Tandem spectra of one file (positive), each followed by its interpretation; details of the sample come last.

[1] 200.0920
(70.0655 82) <C4H8N+>
(85.0286 10) <C4H5O2+>
(86.0966 12) <C5H12N+>
(105.0035 8)
(116.0708 100) <C5H10NO2+>
(128.0708 18) <C6H10NO2+>
(154.0352 10)
(154.0865 15) <C8H12NO2+>
(177.0247 11)
(200.0920 23) <C9H14NO4+ precursor>
Annotation: C9H14NO4+; most likely C9H13NO4 as [M+H]+. No structure assigned. Confidence 0.92. Elutes at 0.4 min.
Chance of each structure for C9H13NO4 [M+H]+: 1-(3-oxobutanoyl)pyrrolidine-2-carboxylic acid, CC(=O)CC(=O)N1CCCC1C(=O)O (in silico) 14%; 1-(4-oxobutanoyl)pyrrolidine-2-carboxylic acid, O=CCCC(=O)N1CCCC1C(=O)O 6%; (2-oxo-2-pyrrolidin-2-ylacetyl) propanoate, CCC(=O)OC(=O)C(=O)C1CCCN1 6%; none of these 74%

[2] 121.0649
(61.0111 6)
(62.0189 6)
(74.0604 1)
(91.0544 24) <C7H7+>
(93.0700 41) <C7H9+>
(94.0733 2)
(95.0493 14) <C6H7O+>
(103.0543 32) <C8H7+>
(105.0449 3)
(121.0650 100) <C8H9O+ precursor>
Annotation: The ion is C8H9O+. Confidence 1.00. Elutes at 0.4 min.

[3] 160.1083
(59.0497 13) <C3H7O+>
(86.0602 6) <C4H8NO+>
(101.0599 100) <C5H9O2+>
(118.0864 8) <C5H12NO2+>
(128.0820 5) <C5H10N3O+>
(160.1084 48) <C6H14N3O2+ precursor>
Annotation: C6H14N3O2+; most likely C6H13N3O2 as [M+H]+. No structure assigned. Confidence 0.97. Elutes at 0.4 min.
Chance of each structure for C6H13N3O2 [M+H]+: Guanidinobutyric acid methyl ester, COC(=O)CCCNC(=N)N 36%; delta-guanidinovaleric acid, N=C(N)NCCCCC(=O)O 7%; none of these 57%

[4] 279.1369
(70.0656 43) <C4H8N+>
(74.0240 19) <C2H4NO2+>
(80.9482 18)
(86.0966 55) <C5H12N+>
(120.0810 66) <C8H10N+>
(130.0502 20) <C5H8NO3+>
(164.9208 21)
(166.0536 100) <C5H12NO3S+>
(215.1394 27) <C10H19N2O3+>
(279.1369 34) <C11H23N2O4S+ precursor>
Annotation: C11H23N2O4S+; most likely C11H22N2O4S as [M+H]+. No structure assigned. Confidence 0.96. Elutes at 0.4 min.

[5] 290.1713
(72.0812 35) <C4H10N+>
(74.0604 17) <C3H8NO+>
(86.0966 100) <C5H12N+>
(157.1339 18) <C8H17N2O+>
(159.0768 19) <C6H11N2O3+>
(173.1286 15) <C8H17N2O2+>
(174.0390 55) <C6H8NO5+>
(175.0230 40)
(177.0874 14) <C6H13N2O4+>
(187.1444 14) <C9H19N2O2+>
Annotation: C12H24N3O5+; most likely C12H23N3O5 as [M+H]+. No structure assigned. Confidence 1.00. Elutes at 0.4 min.
Chance of each structure for C12H23N3O5 [M+H]+: Leu-Ala-Ser, CC(C)CC(N)C(=O)NC(C)C(=O)NC(CO)C(=O)O 7%; Ile-Ala-Ser, CCC(C)C(N)C(=O)NC(C)C(=O)NC(CO)C(=O)O 6%; none of these 87%

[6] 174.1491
(58.0656 6) <C3H8N+>
(60.0813 20) <C3H10N+>
(70.0655 4) <C4H8N+>
(71.0495 11) <C4H7O+>
(72.0811 6) <C4H10N+>
(86.0966 4) <C5H12N+>
(99.0442 7)
(114.0552 13)
(115.0755 12) <C6H11O2+>
(174.1492 100) <C9H20NO2+ precursor>
Annotation: The ion is C9H20NO2+. Confidence 1.00. Elutes at 0.4 min.

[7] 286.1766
(70.0655 100) <C4H8N+>
(72.0811 19) <C4H10N+>
(86.0966 19) <C5H12N+>
(116.0708 19) <C5H10NO2+>
(141.1024 26) <C7H13N2O+>
(169.0974 19) <C8H13N2O2+>
(169.1338 12) <C9H17N2O+>
(187.1080 52) <C8H15N2O3+>
(215.1395 54) <C10H19N2O3+>
(224.1285 19) <C12H18NO3+>
Annotation: C13H24N3O4+; most likely C13H23N3O4 as [M+H]+. No structure assigned. Confidence 0.96. Elutes at 0.4 min.

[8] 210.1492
(60.0813 39) <C3H10N+>
(79.0545 22) <C6H7+>
(91.0543 6) <C7H7+>
(105.0701 24) <C8H9+>
(107.0857 60) <C8H11+>
(109.0649 6) <C7H9O+>
(151.0758 40) <C9H11O2+>
(151.0869 6)
(166.0866 9) <C9H12NO2+>
(210.1493 100) <C12H20NO2+ precursor>
Annotation: The ion is C12H20NO2+. Confidence 1.00. Elutes at 0.5 min.

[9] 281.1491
(72.0811 48) <C4H10N+>
(88.1122 8) <C5H14N+>
(120.0809 100) <C8H10N+>
(121.0843 4)
(134.0965 18) <C9H12N+>
(136.0620 6)
(136.0758 13) <C8H10NO+>
(150.0775 4)
(182.0813 8) <C9H12NO3+>
(281.1495 4) <C14H21N2O4+ precursor>
Annotation: C14H21N2O4+; most likely C14H20N2O4 as [M+H]+. No structure assigned. Confidence 0.99. Elutes at 0.5 min.
Chance of each structure for C14H20N2O4 [M+H]+: Val-Tyr, CC(C)C(N)C(=O)NC(Cc1ccc(O)cc1)C(=O)O 11%; none of these 89%

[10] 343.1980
(70.0655 100) <C4H8N+>
(72.0811 41) <C4H10N+>
(86.0966 32) <C5H12N+>
(116.0707 36) <C5H10NO2+>
(118.0863 13) <C5H12NO2+>
(181.0975 14) <C9H13N2O2+>
(209.0925 15) <C10H13N2O3+>
(228.1346 18) <C10H18N3O3+>
(230.1137 50) <C9H16N3O4+>
(343.1991 13) <C15H27N4O5+ precursor>
Annotation: C15H27N4O5+; most likely C15H26N4O5 as [M+H]+. No structure assigned. Confidence 0.94. Elutes at 0.5 min.

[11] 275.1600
(69.0702 5) <C5H9+>
(84.0446 5) <C4H6NO+>
(86.0966 100) <C5H12N+>
(88.1122 8)
(116.0707 10) <C5H10NO2+>
(130.0500 8) <C5H8NO3+>
(138.0551 10)
(157.1338 8) <C8H17N2O+>
(162.0763 46) <C6H12NO4+>
(275.1598 8) <C12H23N2O5+ precursor>
Annotation: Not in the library, but it fragments like Leu-Glu (CC(C)CC(N)C(=O)NC(CCC(=O)O)C(=O)O) offset by +14.0157 = +CH2. That gives C12H22N2O5 ([M+H]+). Probably one more CH2 (methylated form or homolog); the site is not known. The scaffold is a hypothesis. Elutes at 0.5 min.

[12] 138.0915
(56.9653 8)
(67.0547 2) <C5H7+>
(80.9481 2)
(93.0700 2) <C7H9+>
(95.0492 3) <C6H7O+>
(96.0445 2) <C5H6NO+>
(121.0285 4)
(121.0649 11) <C8H9O+>
(128.9510 2)
(138.0915 100) <C8H12NO+ precursor>
Annotation: The ion is C8H12NO+. Confidence 0.97. Elutes at 0.5 min.

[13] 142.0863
(55.0548 72) <C4H7+>
(96.0808 52) <C6H10N+>
(97.0649 41) <C6H9O+>
(100.0244 50)
(113.9638 52)
(114.0915 24) <C6H12NO+>
(119.9878 26)
(124.0759 100) <C7H10NO+>
(131.9743 24)
(142.0865 72) <C7H12NO2+ precursor>
Annotation: The ion is C7H12NO2+. Confidence 0.99. Elutes at 0.5 min.

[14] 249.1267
(55.0548 6) <C4H7+>
(56.0500 8) <C3H6N+>
(72.0811 100) <C4H10N+ valine immonium>
(104.0529 21) <C4H10NS+>
(116.0708 4)
(133.0319 4) <C5H9O2S+>
(150.0585 25) <C5H12NO2S+>
(201.1238 3) <C9H17N2O3+>
(249.1268 7) <C10H21N2O3S+ precursor>
Annotation: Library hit: CSCCC(NC(=O)C(N)C(C)C)C(=O)O; C10H20N2O3S; [M+H]+. Elutes at 0.5 min.

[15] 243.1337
(83.0606 15) <C4H7N2+>
(84.0446 67) <C4H6NO+>
(84.9599 15)
(86.0966 100) <C5H12N+>
(127.0504 35) <C5H7N2O2+>
(129.0659 28) <C5H9N2O2+>
(132.1020 40) <C6H14NO2+>
(197.1287 70) <C10H17N2O2+>
(203.0230 15)
(243.1353 16) <C11H19N2O4+ precursor>
Annotation: The ion is C11H19N2O4+. Confidence 1.00. Elutes at 0.5 min.

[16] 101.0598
(55.0548 100) <C4H7+>
(56.0500 6)
(56.9653 7)
(59.0496 36) <C3H7O+>
(59.0608 5)
(79.0181 4)
(83.0493 18) <C5H7O+>
(101.0598 28) <C5H9O2+ precursor>
Annotation: C5H9O2+; most likely C5H8O2 as [M+H]+. No structure assigned. Confidence 0.95. Elutes at 0.6 min.
Chance of each structure for C5H8O2 [M+H]+: 5-valerolactone, O=C1CCCCO1 48%; 4-pentenoic acid, C=CCCC(=O)O 5%; Gamma-Valerolactone, CC1CCC(=O)O1 5%; Glutaraldehyde, O=CCCCC=O 3%; none of these 39%

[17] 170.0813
(70.0655 33) <C4H8N+>
(86.0965 9) <C5H12N+>
(96.0809 15) <C6H10N+>
(109.0650 11) <C7H9O+>
(114.0914 9) <C6H12NO+>
(124.0759 58) <C7H10NO+>
(128.0193 8)
(142.0864 25) <C7H12NO2+>
(152.0706 12) <C8H10NO2+>
(170.0813 100) <C8H12NO3+ precursor>
Annotation: The ion is C8H12NO3+. Confidence 1.00. Elutes at 0.6 min.
Chance of each structure for C8H11NO3 [M+H]+: CC1OC(=O)C2CCCN2C1=O 12%; none of these 88%

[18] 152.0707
(55.0548 10) <C4H7+>
(79.0181 8) <C5H3O+>
(95.0492 9) <C6H7O+>
(100.0244 13)
(105.0034 7)
(107.0493 100) <C7H7O+>
(128.0193 21)
(129.0204 9)
(130.0167 7)
(152.0708 22) <C8H10NO2+ precursor>
Annotation: The ion is C8H10NO2+. Confidence 0.99. Elutes at 0.6 min.

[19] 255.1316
(58.0657 7) <C3H8N+>
(111.0442 21) <C6H7O2+>
(113.9639 18)
(127.0503 7) <C5H7N2O2+>
(128.0707 8) <C6H10NO2+>
(131.9746 8)
(142.0477 45) <C4H9NNaO3+>
(174.0221 13)
(211.1060 23) <C8H16N2NaO3+>
(255.1320 100) <C10H20N2NaO4+ precursor>
Annotation: C10H20N2NaO4+; most likely C10H20N2O4 as [M+Na]+. No structure assigned. Confidence 0.96. Elutes at 0.6 min.

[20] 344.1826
(70.0654 100) <C4H8N+>
(72.0810 19) <C4H10N+>
(86.0965 58) <C5H12N+>
(116.0707 89) <C5H10NO2+>
(136.0758 14) <C8H10NO+>
(183.1130 22) <C9H15N2O2+>
(183.1492 11) <C10H19N2O+>
(201.1235 16) <C9H17N2O3+>
(231.0976 80) <C9H15N2O5+>
(344.1807 12) <C15H26N3O6+ precursor>
Annotation: C15H26N3O6+; most likely C15H25N3O6 as [M+H]+. No structure assigned. Likely class: Polypeptides. Confidence 0.97. Elutes at 0.6 min.
Chance of each structure for C15H25N3O6 [M+H]+: Ile-Asp-Pro, CCC(C)C(N)C(=O)NC(CC(=O)O)C(=O)N1CCCC1C(=O)O 49%; Leu-Asp-Pro, CC(C)CC(N)C(=O)NC(CC(=O)O)C(=O)N1CCCC1C(=O)O 11%; none of these 40%

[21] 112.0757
(55.0547 39) <C4H7+>
(56.9653 21)
(67.0546 31) <C5H7+>
(69.0338 100) <C4H5O+>
(71.0294 36)
(71.0495 61) <C4H7O+>
(79.0181 20)
(84.0809 25) <C5H10N+>
(100.0244 36)
(112.0758 85) <C6H10NO+ precursor>
Annotation: The ion is C6H10NO+. Confidence 0.99. Elutes at 0.7 min.

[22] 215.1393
(70.0655 60) <C4H8N+>
(72.0810 32) <C4H10N+>
(81.0337 9) <C5H5O+>
(86.0965 100) <C5H12N+>
(116.0706 45) <C5H10NO2+>
(141.0549 9) <C7H9O3+>
(169.1336 11) <C9H17N2O+>
(170.0814 12) <C8H12NO3+>
(198.0757 25)
(215.1401 24) <C10H19N2O3+ precursor>
Annotation: The ion is C10H19N2O3+. Confidence 0.99. Elutes at 0.7 min.

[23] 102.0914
(56.9653 11)
(57.0704 31) <C4H9+>
(59.0608 2)
(60.0448 19) <C2H6NO+>
(79.0181 6)
(84.0809 5) <C5H10N+>
(84.9598 2)
(85.0649 7) <C5H9O+>
(88.0232 3)
(102.0914 100) <C5H12NO+ precursor>
Annotation: The ion is C5H12NO+. Confidence 1.00. Elutes at 0.7 min.

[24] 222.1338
(67.0546 50) <C5H7+>
(85.0649 31) <C5H9O+>
(95.0493 20) <C6H7O+>
(101.0599 26) <C5H9O2+>
(103.0391 22) <C4H7O3+>
(111.0441 28) <C6H7O2+>
(113.0598 47) <C6H9O2+>
(120.0809 100)
(166.0864 41)
(187.0967 42) <C9H15O4+>
Annotation: The ion is C9H20NO5+. Confidence 1.00. Elutes at 0.8 min.

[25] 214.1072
(70.0654 43) <C4H8N+>
(72.0811 69) <C4H10N+>
(84.9600 21)
(86.0966 100) <C5H12N+>
(95.0493 30) <C6H7O+>
(116.0706 29) <C5H10NO2+>
(141.0545 31) <C7H9O3+>
(187.0283 49)
(205.0385 48)
(214.1072 30) <C10H16NO4+ precursor>
Annotation: C10H16NO4+; most likely C10H15NO4 as [M+H]+. No structure assigned. Confidence 0.95. Elutes at 0.9 min.

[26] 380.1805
(70.0655 100) <C4H8N+>
(72.0812 7) <C4H10N+>
(74.0603 13) <C3H8NO+>
(116.0706 17) <C5H10NO2+>
(120.0809 19) <C8H10N+>
(136.0759 27) <C8H10NO+>
(217.1187 47) <C9H17N2O4+>
(237.1236 15) <C12H17N2O3+>
(279.1346 14) <C14H19N2O4+>
(380.1818 26) <C18H26N3O6+ precursor>
Annotation: C18H26N3O6+; most likely C18H25N3O6 as [M+H]+. No structure assigned. Confidence 0.99. Elutes at 0.9 min.
Chance of each structure for C18H25N3O6 [M+H]+: Tyr-Pro-Thr, CC(O)C(NC(=O)C1CCCN1C(=O)C(N)Cc1ccc(O)cc1)C(=O)O 49%; Thr-Pro-Tyr, CC(O)C(N)C(=O)N1CCCC1C(=O)NC(Cc1ccc(O)cc1)C(=O)O 4%; none of these 47%

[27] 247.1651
(56.0500 8) <C3H6N+>
(69.0702 6) <C5H9+>
(70.0655 7) <C4H8N+>
(72.0811 14) <C4H10N+>
(74.0604 6) <C3H8NO+>
(86.0966 100) <C5H12N+>
(104.0529 14)
(116.0707 28) <C5H10NO2+>
(132.1020 7) <C6H14NO2+>
(134.0813 42) <C5H12NO3+>
Annotation: C11H23N2O4+; most likely C11H22N2O4 as [M+H]+. No structure assigned. Likely class: Carboxylic acids and derivatives. Confidence 0.96. Elutes at 0.9 min.

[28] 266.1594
(56.0501 9)
(58.0657 8)
(70.0656 6)
(74.0603 100)
(86.0965 23)
(113.9642 6)
(120.0809 43)
(166.0864 58) <C9H12NO2+>
(221.1279 12)
(249.1239 6)
Annotation: The ion is C11H24NO6+. Confidence 0.95. Elutes at 0.9 min.

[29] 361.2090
(72.0811 17) <C4H10N+>
(74.0603 14) <C3H8NO+>
(86.0965 100) <C5H12N+>
(87.0997 8)
(102.0914 38) <C5H12NO+>
(123.1166 9) <C9H15+>
(132.1019 15) <C6H14NO2+>
(199.1806 28) <C11H23N2O+>
(260.1129 9) <C11H18NO6+>
(361.2069 10) <C15H29N4O6+ precursor>
Annotation: C15H29N4O6+; most likely C15H28N4O6 as [M+H]+. No structure assigned. Confidence 0.92. Elutes at 0.9 min.

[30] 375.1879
(70.0655 28) <C4H8N+>
(72.0811 22) <C4H10N+>
(84.0447 21) <C4H6NO+>
(86.0965 100) <C5H12N+>
(102.0549 25) <C4H8NO2+>
(116.0708 14) <C5H10NO2+>
(132.1017 22) <C6H14NO2+>
(181.0616 13) <C8H9N2O3+>
(199.0719 15) <C8H11N2O4+>
(217.0821 13) <C8H13N2O5+>
Annotation: C15H27N4O7+; most likely C15H26N4O7 as [M+H]+. No structure assigned. Confidence 0.96. Elutes at 1.0 min.
Chance of each structure for C15H26N4O7 [M+H]+: Asn-Glu-Ile, CCC(C)C(NC(=O)C(CCC(=O)O)NC(=O)C(N)CC(N)=O)C(=O)O 9%; Asn-Glu-Leu, CC(C)CC(NC(=O)C(CCC(=O)O)NC(=O)C(N)CC(N)=O)C(=O)O 6%; none of these 85%

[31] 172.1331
(71.0859 30) <C5H11+>
(85.0285 97) <C4H5O2+>
(88.1122 87) <C5H14N+>
(90.9033 19)
(98.0238 14)
(131.9299 21)
(148.9772 22)
(149.9406 63)
(150.0143 11)
(172.1334 100) <C9H18NO2+ precursor>
Annotation: C9H18NO2+; most likely C9H17NO2 as [M+H]+. No structure assigned. Confidence 0.96. Elutes at 1.0 min.

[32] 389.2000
(72.0811 32) <C4H10N+>
(84.0445 32) <C4H6NO+>
(86.0966 100) <C5H12N+>
(102.0551 25) <C4H8NO2+>
(114.0918 6) <C6H12NO+>
(129.0659 20) <C5H9N2O2+>
(132.1020 26) <C6H14NO2+>
(185.1652 6) <C10H21N2O+>
(243.1355 13) <C11H19N2O4+>
(258.1095 6) <C10H16N3O5+>
Annotation: C16H29N4O7+; most likely C16H28N4O7 as [M+H]+. No structure assigned. Confidence 0.96. Elutes at 1.1 min.
Chance of each structure for C16H28N4O7 [M+H]+: Gln-Glu-Ile, CCC(C)C(NC(=O)C(CCC(=O)O)NC(=O)C(N)CCC(N)=O)C(=O)O 6%; Glu-Gln-Ile, CCC(C)C(NC(=O)C(CCC(N)=O)NC(=O)C(N)CCC(=O)O)C(=O)O 4%; none of these 90%

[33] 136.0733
(56.9653 9)
(67.0546 12) <C5H7+>
(79.0545 61) <C6H7+>
(81.0337 100) <C5H5O+>
(81.0701 44) <C6H9+>
(91.0543 24)
(95.0492 11) <C6H7O+>
(109.0649 31)
(119.0491 8)
(136.0738 18) <C6H11NNaO+ precursor>
Annotation: The ion is C6H11NNaO+. Another ion of the same compound would help confirm this. Confidence 0.98. Elutes at 1.1 min.

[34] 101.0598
(55.0548 52) <C4H7+>
(56.9653 41)
(59.0496 100) <C3H7O+>
(59.0608 27)
(79.0181 21)
(83.0493 11) <C5H7O+>
(88.0233 12)
(89.0021 4)
(101.0598 61) <C5H9O2+ precursor>
Annotation: C5H9O2+; most likely C5H8O2 as [M+H]+. No structure assigned. Confidence 0.92. Elutes at 1.2 min.
Chance of each structure for C5H8O2 [M+H]+: Acetylacetone, CC(=O)CC(C)=O 17%; Gamma-Valerolactone, CC1CCC(=O)O1 4%; 3,3-Dimethylacrylic acid, CC(C)=CC(=O)O 4%; Glutaraldehyde, O=CCCCC=O 4%; Tiglic acid, CC=C(C)C(=O)O 3%; none of these 68%

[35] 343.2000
(70.0655 100) <C4H8N+>
(86.0966 26) <C5H12N+>
(116.0708 20) <C5H10NO2+>
(155.0817 19) <C7H11N2O2+>
(185.0923 15) <C8H13N2O3+>
(229.1549 53) <C11H21N2O3+>
(267.1338 34) <C13H19N2O4+>
(309.1441 42)
(326.1704 15) <C15H24N3O5+>
(343.1989 12) <C15H27N4O5+ precursor>
Annotation: C15H27N4O5+; most likely C15H26N4O5 as [M+H]+. No structure assigned. Confidence 0.95. Elutes at 1.4 min.

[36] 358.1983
(70.0655 100) <C4H8N+>
(72.0811 19) <C4H10N+>
(84.0446 19) <C4H6NO+>
(86.0966 88) <C5H12N+>
(116.0707 44) <C5H10NO2+>
(132.1020 63) <C6H14NO2+>
(156.1022 23) <C8H14NO2+>
(181.0974 57) <C9H13N2O2+>
(209.0923 49) <C10H13N2O3+>
(215.1392 16) <C10H19N2O3+>
Annotation: C16H28N3O6+; most likely C16H27N3O6 as [M+H]+. No structure assigned. Confidence 0.96. Elutes at 1.4 min.
Chance of each structure for C16H27N3O6 [M+H]+: Glu-Pro-Ile, CCC(C)C(NC(=O)C1CCCN1C(=O)C(N)CCC(=O)O)C(=O)O 15%; Glu-Pro-Leu, CC(C)CC(NC(=O)C1CCCN1C(=O)C(N)CCC(=O)O)C(=O)O 8%; Glu-Ile-Pro, CCC(C)C(NC(=O)C(N)CCC(=O)O)C(=O)N1CCCC1C(=O)O 6%; none of these 71%

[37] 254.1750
(72.0810 4)
(120.0810 7) <C8H10N+>
(122.0599 7) <C7H8NO+>
(124.0758 98) <C7H10NO+>
(126.0914 25) <C7H12NO+>
(192.1384 56) <C12H18NO+>
(194.1154 4)
(236.1281 4)
(236.1648 28) <C14H22NO2+>
(254.1752 100) <C14H24NO3+ precursor>
Annotation: C14H24NO3+; most likely C14H23NO3 as [M+H]+. No structure assigned. Confidence 0.91. Elutes at 1.4 min.

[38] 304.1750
(57.0340 47) <C3H5O+>
(60.0813 13) <C3H10N+>
(86.0965 5) <C5H12N+>
(97.0285 100) <C5H5O2+>
(115.0391 16) <C5H7O3+>
(171.0653 36) <C8H11O4+>
(189.0760 16) <C8H13O5+>
(230.1393 6) <C11H20NO4+>
(245.1021 13) <C11H17O6+>
(304.1751 83) <C14H26NO6+ precursor>
Annotation: The ion is C14H26NO6+. Confidence 0.93. Elutes at 1.5 min.

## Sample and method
Source given for the study: environmental samples
Instrument: Q Exactive
Preparation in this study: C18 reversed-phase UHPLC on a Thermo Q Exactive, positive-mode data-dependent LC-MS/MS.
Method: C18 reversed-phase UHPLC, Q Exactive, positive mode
Study: EMP 500 Metabolomics
